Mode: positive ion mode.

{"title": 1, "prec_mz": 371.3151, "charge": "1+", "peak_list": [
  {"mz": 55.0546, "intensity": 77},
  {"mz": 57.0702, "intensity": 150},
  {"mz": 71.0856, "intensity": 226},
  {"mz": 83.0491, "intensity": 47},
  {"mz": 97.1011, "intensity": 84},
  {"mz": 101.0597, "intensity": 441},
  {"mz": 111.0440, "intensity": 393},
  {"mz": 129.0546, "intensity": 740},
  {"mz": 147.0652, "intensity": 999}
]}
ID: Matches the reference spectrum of Di(2-ethylhexyl) adipate. Formula C22H42O4, ion [M+H]+, structure CCCCC(CC)COC(=O)CCCCC(=O)OCC(CC)CCCC. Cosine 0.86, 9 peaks. It comes off at 1.3 min.
Fragment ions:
147.0652 = C6H11O4+
129.0546 = C6H9O3+
111.0440 = C6H7O2+
101.0597 = C5H9O2+
71.0856 = C5H11+
57.0702 = C4H9+ (*CCCC)
55.0546 = C4H7+

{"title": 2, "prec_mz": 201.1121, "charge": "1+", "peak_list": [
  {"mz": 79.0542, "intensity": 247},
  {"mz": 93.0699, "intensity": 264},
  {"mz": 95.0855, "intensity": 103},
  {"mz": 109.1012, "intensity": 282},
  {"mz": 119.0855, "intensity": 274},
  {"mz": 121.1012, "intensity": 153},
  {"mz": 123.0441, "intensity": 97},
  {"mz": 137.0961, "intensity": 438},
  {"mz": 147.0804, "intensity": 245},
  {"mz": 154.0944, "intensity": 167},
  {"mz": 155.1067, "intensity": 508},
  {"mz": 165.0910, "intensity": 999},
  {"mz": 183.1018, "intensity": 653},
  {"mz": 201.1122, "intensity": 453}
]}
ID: Ion formula C10H17O4+; adduct and structure open. Confidence 1.00. It comes off at 1.3 min.
Fragment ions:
201.1122 = C10H17O4+ precursor
183.1018 = C10H15O3+ loss of H2O
165.0910 = C10H13O2+ loss of 2 H2O
155.1067 = C9H15O2+ loss of CH2O2
147.0804 = C10H11O+ loss of 3 H2O
137.0961 = C9H13O+ loss of CH2O2 + H2O
123.0441 = C7H7O2+ loss of C3H10O2
119.0855 = C9H11+ loss of CH6O4
109.1012 = C8H13+ loss of C2H4O4
95.0855 = C7H11+
93.0699 = C7H9+
79.0542 = C6H7+

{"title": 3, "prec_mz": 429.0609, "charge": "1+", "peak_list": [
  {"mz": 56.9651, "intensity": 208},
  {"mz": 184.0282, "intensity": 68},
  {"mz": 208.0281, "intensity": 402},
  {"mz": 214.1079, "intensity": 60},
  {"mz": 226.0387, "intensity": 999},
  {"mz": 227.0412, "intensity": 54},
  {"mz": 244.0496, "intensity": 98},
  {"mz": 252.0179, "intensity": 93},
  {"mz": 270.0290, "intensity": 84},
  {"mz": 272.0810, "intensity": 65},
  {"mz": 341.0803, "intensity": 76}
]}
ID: No annotation. It comes off at 1.3 min.

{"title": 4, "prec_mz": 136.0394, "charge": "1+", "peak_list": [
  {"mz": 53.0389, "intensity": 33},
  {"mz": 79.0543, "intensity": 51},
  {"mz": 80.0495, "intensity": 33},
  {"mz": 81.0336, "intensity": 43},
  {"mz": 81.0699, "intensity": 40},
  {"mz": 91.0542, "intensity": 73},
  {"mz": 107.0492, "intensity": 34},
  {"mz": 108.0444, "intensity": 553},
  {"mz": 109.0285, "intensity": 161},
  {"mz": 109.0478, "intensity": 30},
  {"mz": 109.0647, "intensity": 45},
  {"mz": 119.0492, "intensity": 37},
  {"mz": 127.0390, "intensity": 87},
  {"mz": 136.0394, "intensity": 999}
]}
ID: Ion formula C7H6NO2+; adduct and structure open. Confidence 0.98. It comes off at 1.3 min.
Fragment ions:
136.0394 = C7H6NO2+ precursor
109.0285 = C6H5O2+ loss of HCN
108.0444 = C6H6NO+ loss of CO
81.0336 = C5H5O+ loss of C2HNO
80.0495 = C5H6N+ loss of C2O2
53.0389 = C4H5+ loss of C3HNO2

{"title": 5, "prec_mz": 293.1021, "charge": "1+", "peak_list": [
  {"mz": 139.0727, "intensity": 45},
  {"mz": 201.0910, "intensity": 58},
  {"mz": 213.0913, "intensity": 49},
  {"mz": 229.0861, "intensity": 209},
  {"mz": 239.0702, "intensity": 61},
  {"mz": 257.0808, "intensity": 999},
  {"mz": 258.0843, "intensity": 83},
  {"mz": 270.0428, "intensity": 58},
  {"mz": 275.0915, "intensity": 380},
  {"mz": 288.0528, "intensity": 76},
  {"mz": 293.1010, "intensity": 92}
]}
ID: Level 3: C15H16O6 | [M+H]+ | Altenuene or isomer | COc1cc(O)c2c(c1)C1=CC(O)C(O)CC1(C)OC2=O. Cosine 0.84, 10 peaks. It comes off at 1.4 min.
Fragment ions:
293.1010 = C15H17O6+ precursor
275.0915 = C15H15O5+ loss of H2O
257.0808 = C15H13O4+ loss of 2 H2O
239.0702 = C15H11O3+ loss of 3 H2O
229.0861 = C14H13O3+ loss of CH2O2 + H2O
213.0913 = C14H13O2+ loss of CH4O4

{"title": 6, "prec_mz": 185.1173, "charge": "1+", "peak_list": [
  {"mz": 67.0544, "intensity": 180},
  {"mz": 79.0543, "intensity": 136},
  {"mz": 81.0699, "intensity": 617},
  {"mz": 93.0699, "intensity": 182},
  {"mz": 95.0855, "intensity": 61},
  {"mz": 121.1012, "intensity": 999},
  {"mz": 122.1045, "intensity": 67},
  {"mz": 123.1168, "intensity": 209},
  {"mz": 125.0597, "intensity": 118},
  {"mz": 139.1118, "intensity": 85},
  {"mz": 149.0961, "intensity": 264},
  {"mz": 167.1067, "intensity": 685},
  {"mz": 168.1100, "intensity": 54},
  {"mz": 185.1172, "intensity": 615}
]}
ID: Likely formula C10H16O3 ([M+H]+, ion C10H17O3+). Confidence 0.94. It comes off at 1.4 min.
Fragment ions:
185.1172 = C10H17O3+ precursor
167.1067 = C10H15O2+ loss of H2O
149.0961 = C10H13O+ loss of 2 H2O
139.1118 = C9H15O+ loss of CH2O2
125.0597 = C7H9O2+ loss of C3H8O
123.1168 = C9H15+ loss of CH2O3
95.0855 = C7H11+ loss of C3H6O3
93.0699 = C7H9+ loss of C3H8O3
81.0699 = C6H9+
79.0543 = C6H7+
67.0544 = C5H7+

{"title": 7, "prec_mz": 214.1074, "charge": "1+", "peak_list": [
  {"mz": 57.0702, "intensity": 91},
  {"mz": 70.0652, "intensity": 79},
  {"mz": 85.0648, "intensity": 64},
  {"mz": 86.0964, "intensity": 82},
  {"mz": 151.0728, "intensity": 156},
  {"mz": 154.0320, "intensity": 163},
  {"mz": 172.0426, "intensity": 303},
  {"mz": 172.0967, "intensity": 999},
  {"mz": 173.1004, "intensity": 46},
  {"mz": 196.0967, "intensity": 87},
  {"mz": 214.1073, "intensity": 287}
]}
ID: Ion formula C10H16NO4+; adduct and structure open. Confidence 1.00. It comes off at 1.4 min.
Fragment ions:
214.1073 = C10H16NO4+ precursor
196.0967 = C10H14NO3+ loss of H2O
172.0967 = C8H14NO3+ loss of C2H2O
86.0964 = C5H12N+
85.0648 = C5H9O+
70.0652 = C4H8N+
57.0702 = C4H9+

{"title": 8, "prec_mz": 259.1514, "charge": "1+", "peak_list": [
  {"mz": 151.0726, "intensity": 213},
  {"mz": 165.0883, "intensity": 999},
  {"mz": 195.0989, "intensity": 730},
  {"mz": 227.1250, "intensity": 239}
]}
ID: Likely formula C9H18N6O3 ([M+H]+, ion C9H19N6O3+). Class: Triazines. Confidence 0.97. It comes off at 1.4 min.
Structure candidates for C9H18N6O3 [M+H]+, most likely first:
0.45 COCNc1nc(NCOC)nc(NCOC)n1
0.24 COCNc1nc(N)nc(N(COC)COC)n1
0.31 something else
Fragment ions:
227.1250 = C8H15N6O2+ loss of CH4O
195.0989 = C7H11N6O+ loss of C2H8O2
165.0883 = C6H9N6+ loss of C3H10O3

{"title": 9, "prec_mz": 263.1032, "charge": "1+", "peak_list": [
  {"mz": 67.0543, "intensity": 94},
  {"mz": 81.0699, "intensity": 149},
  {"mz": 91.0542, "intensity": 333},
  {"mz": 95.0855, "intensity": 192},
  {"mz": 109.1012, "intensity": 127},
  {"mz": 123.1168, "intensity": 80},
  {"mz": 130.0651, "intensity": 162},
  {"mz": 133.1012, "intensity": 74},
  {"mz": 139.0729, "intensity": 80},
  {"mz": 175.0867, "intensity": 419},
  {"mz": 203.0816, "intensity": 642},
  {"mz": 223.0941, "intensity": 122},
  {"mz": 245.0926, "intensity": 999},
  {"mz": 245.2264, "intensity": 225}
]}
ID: Likely formula C13H14N2O4 ([M+H]+, ion C13H15N2O4+). Class: Carboxylic acids and derivatives. Confidence 0.98. It comes off at 1.4 min.
Structure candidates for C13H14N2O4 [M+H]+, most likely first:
0.46 O=C(O)CC1NC(=O)C(Cc2ccccc2)NC1=O
0.54 something else
Fragment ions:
245.0926 = C13H13N2O3+ loss of H2O
203.0816 = C11H11N2O2+ loss of C2H4O2
175.0867 = C10H11N2O+ loss of C3H4O3
133.1012 = C10H13+
130.0651 = C9H8N+
95.0855 = C7H11+
91.0542 = C7H7+
81.0699 = C6H9+
67.0543 = C5H7+

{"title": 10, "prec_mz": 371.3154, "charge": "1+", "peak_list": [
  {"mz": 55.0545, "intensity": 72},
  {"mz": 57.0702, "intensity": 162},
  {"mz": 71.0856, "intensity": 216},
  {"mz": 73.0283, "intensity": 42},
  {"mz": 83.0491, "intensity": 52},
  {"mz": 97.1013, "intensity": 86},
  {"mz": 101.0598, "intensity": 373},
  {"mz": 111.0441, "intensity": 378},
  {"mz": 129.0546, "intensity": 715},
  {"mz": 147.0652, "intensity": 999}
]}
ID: [M+H]+ of Di(2-ethylhexyl) adipate (C22H42O4); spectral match. CCCCC(CC)COC(=O)CCCCC(=O)OCC(CC)CCCC. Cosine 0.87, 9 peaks. It comes off at 1.5 min.
Fragment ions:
147.0652 = C6H11O4+
129.0546 = C6H9O3+
111.0441 = C6H7O2+
101.0598 = C5H9O2+
71.0856 = C5H11+
57.0702 = C4H9+ (*CCCC)
55.0545 = C4H7+

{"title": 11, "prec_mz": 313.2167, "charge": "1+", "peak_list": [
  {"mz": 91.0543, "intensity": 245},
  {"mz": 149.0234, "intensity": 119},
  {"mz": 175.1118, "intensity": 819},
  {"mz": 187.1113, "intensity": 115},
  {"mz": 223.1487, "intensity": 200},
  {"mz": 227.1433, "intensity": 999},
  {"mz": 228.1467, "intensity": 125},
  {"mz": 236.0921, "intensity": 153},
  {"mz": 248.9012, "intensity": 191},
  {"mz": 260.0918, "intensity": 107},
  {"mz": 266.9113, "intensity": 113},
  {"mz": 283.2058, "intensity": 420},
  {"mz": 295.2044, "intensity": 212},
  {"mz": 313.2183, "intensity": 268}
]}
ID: Ion formula C21H29O2+; adduct and structure open. Confidence 1.00. It comes off at 1.5 min.
Fragment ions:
313.2183 = C21H29O2+ precursor
283.2058 = C20H27O+ loss of CH2O
227.1433 = C16H19O+ loss of C5H10O
223.1487 = C17H19+ loss of C4H10O2
187.1113 = C13H15O+
175.1118 = C12H15O+
91.0543 = C7H7+

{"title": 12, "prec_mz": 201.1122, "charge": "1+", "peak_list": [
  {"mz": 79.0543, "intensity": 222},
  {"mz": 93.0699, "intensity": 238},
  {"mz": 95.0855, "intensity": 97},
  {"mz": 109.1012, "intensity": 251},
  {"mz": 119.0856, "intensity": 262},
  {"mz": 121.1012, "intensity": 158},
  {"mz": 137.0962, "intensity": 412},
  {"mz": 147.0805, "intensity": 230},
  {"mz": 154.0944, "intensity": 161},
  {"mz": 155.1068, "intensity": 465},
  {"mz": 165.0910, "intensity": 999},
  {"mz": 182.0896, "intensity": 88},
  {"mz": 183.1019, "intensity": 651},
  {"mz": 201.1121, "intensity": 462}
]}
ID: Ion formula C10H17O4+; adduct and structure open. Confidence 1.00. It comes off at 1.5 min.
Fragment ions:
201.1121 = C10H17O4+ precursor
183.1019 = C10H15O3+ loss of H2O
165.0910 = C10H13O2+ loss of 2 H2O
155.1068 = C9H15O2+ loss of CH2O2
147.0805 = C10H11O+ loss of 3 H2O
137.0962 = C9H13O+ loss of CH2O2 + H2O
119.0856 = C9H11+ loss of CH6O4
109.1012 = C8H13+ loss of C2H4O4
95.0855 = C7H11+
93.0699 = C7H9+
79.0543 = C6H7+

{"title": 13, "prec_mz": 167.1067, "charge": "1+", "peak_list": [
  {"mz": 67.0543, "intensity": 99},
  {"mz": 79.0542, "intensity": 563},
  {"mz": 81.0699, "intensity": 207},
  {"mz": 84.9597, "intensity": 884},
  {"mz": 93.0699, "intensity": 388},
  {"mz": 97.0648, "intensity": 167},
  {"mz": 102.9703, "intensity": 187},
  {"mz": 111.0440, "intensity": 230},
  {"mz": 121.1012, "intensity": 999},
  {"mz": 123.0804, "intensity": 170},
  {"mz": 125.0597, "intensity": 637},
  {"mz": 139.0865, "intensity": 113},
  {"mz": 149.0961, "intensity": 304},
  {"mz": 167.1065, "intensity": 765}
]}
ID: Ion formula C10H15O2+; adduct and structure open. Confidence 1.00. It comes off at 1.5 min.
Fragment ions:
167.1065 = C10H15O2+ precursor
149.0961 = C10H13O+ loss of H2O
125.0597 = C7H9O2+ loss of C3H6
123.0804 = C8H11O+ loss of C2H4O
111.0440 = C6H7O2+ loss of C4H8
97.0648 = C6H9O+ loss of C4H6O
93.0699 = C7H9+ loss of C3H6O2
81.0699 = C6H9+ loss of C4H6O2
79.0542 = C6H7+ loss of C4H8O2
67.0543 = C5H7+

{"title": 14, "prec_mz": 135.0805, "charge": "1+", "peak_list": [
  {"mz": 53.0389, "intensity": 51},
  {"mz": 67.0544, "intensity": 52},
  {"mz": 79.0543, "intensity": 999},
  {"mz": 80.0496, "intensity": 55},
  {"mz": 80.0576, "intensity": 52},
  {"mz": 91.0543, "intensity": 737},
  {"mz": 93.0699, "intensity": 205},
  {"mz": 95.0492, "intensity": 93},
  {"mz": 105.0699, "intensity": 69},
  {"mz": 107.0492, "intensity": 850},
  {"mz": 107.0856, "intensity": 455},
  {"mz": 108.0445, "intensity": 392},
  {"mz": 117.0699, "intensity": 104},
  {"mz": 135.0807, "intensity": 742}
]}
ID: Ion formula C9H11O+; adduct and structure open. Confidence 1.00. It comes off at 1.5 min.
Fragment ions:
135.0807 = C9H11O+ precursor
117.0699 = C9H9+ loss of H2O
107.0856 = C8H11+ loss of CO
107.0492 = C7H7O+ loss of C2H4
105.0699 = C8H9+ loss of CH2O
95.0492 = C6H7O+ loss of C3H4
93.0699 = C7H9+ loss of C2H2O
91.0543 = C7H7+ loss of C2H4O
79.0543 = C6H7+ loss of C3H4O
67.0544 = C5H7+ loss of C4H4O
53.0389 = C4H5+ loss of C5H6O

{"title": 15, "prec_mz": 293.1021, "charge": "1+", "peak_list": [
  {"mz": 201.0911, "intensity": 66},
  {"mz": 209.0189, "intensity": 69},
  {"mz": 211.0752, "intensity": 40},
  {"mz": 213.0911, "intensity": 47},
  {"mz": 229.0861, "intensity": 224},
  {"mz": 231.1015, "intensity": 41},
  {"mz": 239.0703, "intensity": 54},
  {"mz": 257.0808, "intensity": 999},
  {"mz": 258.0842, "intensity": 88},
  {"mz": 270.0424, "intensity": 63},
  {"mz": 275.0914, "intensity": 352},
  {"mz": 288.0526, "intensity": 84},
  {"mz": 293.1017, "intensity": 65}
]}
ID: Formula C15H16O6, ion [M+H]+. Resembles Altenuene (COc1cc(O)c2c(c1)C1=CC(O)C(O)CC1(C)OC2=O) but not peak for peak; possibly an isomer. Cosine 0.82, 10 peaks. It comes off at 1.5 min.
Fragment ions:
293.1017 = C15H17O6+ precursor
275.0914 = C15H15O5+ loss of H2O
257.0808 = C15H13O4+ loss of 2 H2O
239.0703 = C15H11O3+ loss of 3 H2O
231.1015 = C14H15O3+ loss of CH2O3
229.0861 = C14H13O3+ loss of CH2O2 + H2O
213.0911 = C14H13O2+ loss of CH4O4

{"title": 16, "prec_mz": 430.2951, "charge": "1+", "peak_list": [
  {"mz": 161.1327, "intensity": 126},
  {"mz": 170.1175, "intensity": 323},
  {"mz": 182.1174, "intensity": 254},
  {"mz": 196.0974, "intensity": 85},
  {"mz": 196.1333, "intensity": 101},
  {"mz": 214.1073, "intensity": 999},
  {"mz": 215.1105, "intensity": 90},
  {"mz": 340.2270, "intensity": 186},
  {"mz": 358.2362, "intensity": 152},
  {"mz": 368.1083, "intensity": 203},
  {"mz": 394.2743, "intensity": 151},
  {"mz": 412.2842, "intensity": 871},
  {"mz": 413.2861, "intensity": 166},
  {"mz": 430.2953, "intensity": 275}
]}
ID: Level 2: C26H39NO4 | [M+H]+ | O1C(C)C1(C)C1C=CC2CC(C)CC(C)C2C1C(=O)c1c(O)c(C(C)CC)n(C)c1O No standard was run, so an isomer is possible. It comes off at 1.6 min.
Fragment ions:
430.2953 = C26H40NO4+ precursor
412.2842 = C26H38NO3+ loss of H2O
394.2743 = C26H36NO2+ loss of 2 H2O
340.2270 = C22H30NO2+ loss of C4H10O2
214.1073 = C10H16NO4+
196.1333 = C11H18NO2+
196.0974 = C10H14NO3+ (*C(=O)c1c(O)c(C(C)CC)n(C)c1O)
182.1174 = C10H16NO2+
170.1175 = C9H16NO2+ (*c1c(O)c(C(C)CC)n(C)c1O)
161.1327 = C12H17+

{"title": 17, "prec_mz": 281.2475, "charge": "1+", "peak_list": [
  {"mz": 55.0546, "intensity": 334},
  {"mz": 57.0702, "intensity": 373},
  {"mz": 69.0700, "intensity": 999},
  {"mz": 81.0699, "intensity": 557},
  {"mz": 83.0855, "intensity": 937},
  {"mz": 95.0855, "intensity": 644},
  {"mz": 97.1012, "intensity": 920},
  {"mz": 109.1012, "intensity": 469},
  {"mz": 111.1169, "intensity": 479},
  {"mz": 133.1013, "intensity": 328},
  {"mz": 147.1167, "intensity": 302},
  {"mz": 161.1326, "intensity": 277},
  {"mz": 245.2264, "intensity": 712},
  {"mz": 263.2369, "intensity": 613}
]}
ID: Ion formula C18H33O2+; adduct and structure open. Confidence 1.00. It comes off at 1.6 min.
Fragment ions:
263.2369 = C18H31O+ loss of H2O
245.2264 = C18H29+ loss of 2 H2O
147.1167 = C11H15+
133.1013 = C10H13+
111.1169 = C8H15+
109.1012 = C8H13+
97.1012 = C7H13+
95.0855 = C7H11+
83.0855 = C6H11+
81.0699 = C6H9+
69.0700 = C5H9+
57.0702 = C4H9+
55.0546 = C4H7+

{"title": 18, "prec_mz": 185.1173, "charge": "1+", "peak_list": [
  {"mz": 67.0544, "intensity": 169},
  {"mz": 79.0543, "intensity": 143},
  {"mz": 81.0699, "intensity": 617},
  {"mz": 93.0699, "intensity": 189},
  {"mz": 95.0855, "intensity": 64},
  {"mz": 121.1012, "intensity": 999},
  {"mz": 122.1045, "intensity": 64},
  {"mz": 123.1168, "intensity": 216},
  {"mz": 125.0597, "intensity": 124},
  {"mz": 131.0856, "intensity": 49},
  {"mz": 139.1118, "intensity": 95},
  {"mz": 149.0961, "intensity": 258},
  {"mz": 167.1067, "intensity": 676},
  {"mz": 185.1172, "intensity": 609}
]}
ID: Likely formula C10H16O3 ([M+H]+, ion C10H17O3+). Confidence 0.94. It comes off at 1.6 min.
Fragment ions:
185.1172 = C10H17O3+ precursor
167.1067 = C10H15O2+ loss of H2O
149.0961 = C10H13O+ loss of 2 H2O
139.1118 = C9H15O+ loss of CH2O2
131.0856 = C10H11+ loss of 3 H2O
125.0597 = C7H9O2+ loss of C3H8O
123.1168 = C9H15+ loss of CH2O3
95.0855 = C7H11+ loss of C3H6O3
93.0699 = C7H9+ loss of C3H8O3
81.0699 = C6H9+
79.0543 = C6H7+
67.0544 = C5H7+

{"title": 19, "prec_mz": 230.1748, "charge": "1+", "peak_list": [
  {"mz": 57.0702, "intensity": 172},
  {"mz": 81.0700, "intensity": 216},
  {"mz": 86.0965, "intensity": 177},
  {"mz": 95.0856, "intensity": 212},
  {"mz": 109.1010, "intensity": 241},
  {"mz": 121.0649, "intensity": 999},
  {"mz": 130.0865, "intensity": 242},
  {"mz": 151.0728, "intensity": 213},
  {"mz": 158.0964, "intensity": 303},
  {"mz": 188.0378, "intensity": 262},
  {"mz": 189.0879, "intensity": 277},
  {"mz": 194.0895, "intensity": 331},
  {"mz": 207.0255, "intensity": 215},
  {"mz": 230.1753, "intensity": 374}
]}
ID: Ion formula C12H24NO3+; adduct and structure open. Confidence 0.94. It comes off at 1.6 min.
Fragment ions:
230.1753 = C12H24NO3+ precursor
130.0865 = C6H12NO2+
121.0649 = C8H9O+
109.1010 = C8H13+
95.0856 = C7H11+
86.0965 = C5H12N+
81.0700 = C6H9+
57.0702 = C4H9+

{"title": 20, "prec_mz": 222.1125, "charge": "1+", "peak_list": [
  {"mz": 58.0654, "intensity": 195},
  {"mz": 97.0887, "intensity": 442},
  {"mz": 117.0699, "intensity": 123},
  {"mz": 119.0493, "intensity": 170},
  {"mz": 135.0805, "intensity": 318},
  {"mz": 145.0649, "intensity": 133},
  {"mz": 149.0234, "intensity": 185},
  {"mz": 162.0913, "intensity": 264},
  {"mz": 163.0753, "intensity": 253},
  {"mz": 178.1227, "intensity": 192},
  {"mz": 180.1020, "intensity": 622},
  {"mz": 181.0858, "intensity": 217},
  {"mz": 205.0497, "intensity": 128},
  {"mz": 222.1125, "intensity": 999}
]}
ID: Ion formula C12H16NO3+; adduct and structure open. Confidence 0.98. It comes off at 1.6 min.
Fragment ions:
222.1125 = C12H16NO3+ precursor
181.0858 = C10H13O3+ loss of C2H3N
180.1020 = C10H14NO2+ loss of C2H2O
178.1227 = C11H16NO+ loss of CO2
163.0753 = C10H11O2+ loss of C2H5NO
162.0913 = C10H12NO+ loss of C2H4O2
149.0234 = C8H5O3+ loss of C4H11N
145.0649 = C10H9O+ loss of C2H7NO2
135.0805 = C9H11O+ loss of C3H5NO2
119.0493 = C8H7O+
117.0699 = C9H9+
58.0654 = C3H8N+

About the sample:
Source: Alternaria
Acquired on: Q Exactive
Preparation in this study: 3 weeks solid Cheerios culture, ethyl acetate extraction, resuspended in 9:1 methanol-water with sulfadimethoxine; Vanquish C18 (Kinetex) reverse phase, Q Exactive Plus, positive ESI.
Time: 3 weeks
Extract: ethyl acetate
Method: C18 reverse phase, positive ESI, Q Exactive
Material: fungal culture extract
Project: Chemical and Genetic Fungal Diversity
Accession: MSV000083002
